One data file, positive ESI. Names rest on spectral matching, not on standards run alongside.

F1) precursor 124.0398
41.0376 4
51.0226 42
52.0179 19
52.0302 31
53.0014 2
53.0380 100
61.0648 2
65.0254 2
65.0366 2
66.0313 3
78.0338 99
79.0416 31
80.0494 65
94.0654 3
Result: C6H5NO2, seen as [M+H]+. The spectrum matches nicotinic acid, O=C(O)c1cccnc1 (MSI level 2). Alternative with the same formula: Isonicotinic acid (O=C(O)c1ccncc1). Belongs to Organoheterocyclic compounds > Pyridines and derivatives. Observed at 8.4 min.
Assigned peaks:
  80.0494 = C5H6N+ (loss of CO2)
  79.0416 = C5H5N+•
  78.0338 = C5H4N+ (loss of CH2O2)
  53.0380 = C4H5+ (loss of C2HNO2)
  52.0179 = C3H2N+ (loss of C3H4O2)
  51.0226 = C4H3+ (loss of C2H3NO2)

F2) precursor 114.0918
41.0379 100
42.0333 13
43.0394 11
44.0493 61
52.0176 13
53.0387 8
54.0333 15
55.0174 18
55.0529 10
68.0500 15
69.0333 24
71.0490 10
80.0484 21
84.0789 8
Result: C6H12NO+; most likely C6H11NO as [M+H]+. No structure assigned. Observed at 8.5 min.
Possible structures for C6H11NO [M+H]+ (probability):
  Caprolactam, OC1=NCCCCC1 0.08
  CC=CC(=O)C(C)N (in silico) 0.03
  not listed 0.89
Assigned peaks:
  80.0484 = C5H6N+ (loss of CH6O)
  71.0490 = C4H7O+ (loss of C2H5N)
  69.0333 = C4H5O+ (loss of C2H7N)
  68.0500 = C4H6N+ (loss of C2H6O)
  55.0174 = C3H3O+ (loss of C3H9N)
  54.0333 = C3H4N+ (loss of C3H8O)
  53.0387 = C4H5+ (loss of C2H7NO)
  52.0176 = C3H2N+ (loss of C3H10O)
  44.0493 = C2H6N+ (loss of C4H6O)
  42.0333 = C2H4N+ (loss of C4H8O)
  41.0379 = C3H5+ (loss of C3H7NO)

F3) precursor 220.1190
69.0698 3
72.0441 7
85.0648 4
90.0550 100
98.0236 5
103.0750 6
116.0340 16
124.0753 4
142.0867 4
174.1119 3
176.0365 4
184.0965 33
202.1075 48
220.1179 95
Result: Neutral formula C9H17NO5 ([M+H]+); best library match pantothenic acid, SMILES CC(C)(CO)C(O)C(=O)NCCC(=O)O. Belongs to Organic oxygen compounds / Organooxygen compounds. Observed at 8.5 min.
Assigned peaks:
  220.1179 = C9H18NO5+ (precursor)
  202.1075 = C9H16NO4+ (loss of H2O)
  184.0965 = C9H14NO3+ (loss of 2 H2O)
  174.1119 = C8H16NO3+ (loss of CH2O2)
  142.0867 = C7H12NO2+ (loss of C2H6O3)
  124.0753 = C7H10NO+ (loss of C2H8O4)
  116.0340 = C4H6NO3+ (piece *C(=O)NCCC(=O)O)
  103.0750 = C5H11O2+ (piece *C(O)C(C)(C)CO)
  98.0236 = C4H4NO2+
  90.0550 = C3H8NO2+
  85.0648 = C5H9O+
  72.0441 = C3H6NO+
  69.0698 = C5H9+

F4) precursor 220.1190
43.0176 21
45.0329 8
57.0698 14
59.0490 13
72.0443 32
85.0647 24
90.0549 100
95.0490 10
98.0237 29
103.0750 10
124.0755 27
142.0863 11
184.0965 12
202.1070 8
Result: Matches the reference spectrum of pantothenic acid. Formula C9H17NO5, ion [M+H]+, structure C(CC(=O)O)NC(=O)C(O)C(C)(C)CO. Compound class: Organic oxygen compounds / Organooxygen compounds. Observed at 8.5 min.
Assigned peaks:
  202.1070 = C9H16NO4+ (loss of H2O)
  184.0965 = C9H14NO3+ (loss of 2 H2O)
  142.0863 = C7H12NO2+ (loss of C2H6O3)
  124.0755 = C7H10NO+ (loss of C2H8O4)
  103.0750 = C5H11O2+ (piece *C(O)C(C)(C)CO)
  98.0237 = C4H4NO2+
  95.0490 = C6H7O+
  90.0549 = C3H8NO2+
  85.0647 = C5H9O+
  72.0443 = C3H6NO+
  59.0490 = C3H7O+
  57.0698 = C4H9+
  45.0329 = C2H5O+
  43.0176 = C2H3O+

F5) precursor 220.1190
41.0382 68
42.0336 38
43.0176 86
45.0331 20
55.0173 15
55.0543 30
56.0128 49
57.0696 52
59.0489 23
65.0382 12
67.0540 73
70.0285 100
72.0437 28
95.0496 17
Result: Neutral formula C9H17NO5 ([M+H]+); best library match pantothenic acid, SMILES CC(C)(CO)C(O)C(=O)NCCC(=O)O. Observed at 8.5 min.
Assigned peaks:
  95.0496 = C6H7O+
  72.0437 = C3H6NO+
  70.0285 = C3H4NO+
  67.0540 = C5H7+
  65.0382 = C5H5+
  59.0489 = C3H7O+
  57.0696 = C4H9+
  56.0128 = C2H2NO+
  55.0543 = C4H7+
  55.0173 = C3H3O+
  45.0331 = C2H5O+
  43.0176 = C2H3O+
  42.0336 = C2H4N+
  41.0382 = C3H5+

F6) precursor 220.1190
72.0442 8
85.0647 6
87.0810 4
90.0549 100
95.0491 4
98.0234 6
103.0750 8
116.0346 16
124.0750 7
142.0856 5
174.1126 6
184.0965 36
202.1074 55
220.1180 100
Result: pantothenic acid, C9H17NO5, [M+H]+, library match (level 2). SMILES CC(C)(CO)C(O)C(=O)NCCC(=O)O. Observed at 8.6 min.
Assigned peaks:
  220.1180 = C9H18NO5+ (precursor)
  202.1074 = C9H16NO4+ (loss of H2O)
  184.0965 = C9H14NO3+ (loss of 2 H2O)
  174.1126 = C8H16NO3+ (loss of CH2O2)
  142.0856 = C7H12NO2+ (loss of C2H6O3)
  124.0750 = C7H10NO+ (loss of C2H8O4)
  116.0346 = C4H6NO3+ (piece *C(=O)NCCC(=O)O)
  103.0750 = C5H11O2+ (piece *C(O)C(C)(C)CO)
  98.0234 = C4H4NO2+
  95.0491 = C6H7O+
  90.0549 = C3H8NO2+
  87.0810 = C5H11O+
  85.0647 = C5H9O+
  72.0442 = C3H6NO+

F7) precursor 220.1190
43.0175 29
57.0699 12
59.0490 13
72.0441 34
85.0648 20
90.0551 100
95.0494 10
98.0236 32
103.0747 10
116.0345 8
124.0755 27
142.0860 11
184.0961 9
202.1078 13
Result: Putatively pantothenic acid (C9H17NO5, [M+H]+): CC(C)(CO)C(O)C(=O)NCCC(=O)O. Observed at 8.6 min.
Assigned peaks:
  202.1078 = C9H16NO4+ (loss of H2O)
  184.0961 = C9H14NO3+ (loss of 2 H2O)
  142.0860 = C7H12NO2+ (loss of C2H6O3)
  124.0755 = C7H10NO+ (loss of C2H8O4)
  116.0345 = C4H6NO3+ (piece *C(=O)NCCC(=O)O)
  103.0747 = C5H11O2+ (piece *C(O)C(C)(C)CO)
  98.0236 = C4H4NO2+
  95.0494 = C6H7O+
  90.0551 = C3H8NO2+
  85.0648 = C5H9O+
  72.0441 = C3H6NO+
  59.0490 = C3H7O+
  57.0699 = C4H9+
  43.0175 = C2H3O+

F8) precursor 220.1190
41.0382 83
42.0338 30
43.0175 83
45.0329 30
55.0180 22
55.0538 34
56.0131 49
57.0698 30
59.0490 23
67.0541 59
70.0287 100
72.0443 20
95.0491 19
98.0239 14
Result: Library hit: pantothenic acid; C9H17NO5; [M+H]+; CC(C)(CO)C(O)C(=O)NCCC(=O)O. Observed at 8.6 min.
Assigned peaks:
  98.0239 = C4H4NO2+
  95.0491 = C6H7O+
  72.0443 = C3H6NO+
  70.0287 = C3H4NO+
  67.0541 = C5H7+
  59.0490 = C3H7O+
  57.0698 = C4H9+
  56.0131 = C2H2NO+
  55.0538 = C4H7+
  55.0180 = C3H3O+
  45.0329 = C2H5O+
  43.0175 = C2H3O+
  42.0338 = C2H4N+
  41.0382 = C3H5+

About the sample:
Source: Mus musculus
MS platform: Agilent 6545 series quadrupole
Run details: treatment: naive, no treatment; time: day 0; material: feces; strain: C57BL/6; mouse group: C
Study: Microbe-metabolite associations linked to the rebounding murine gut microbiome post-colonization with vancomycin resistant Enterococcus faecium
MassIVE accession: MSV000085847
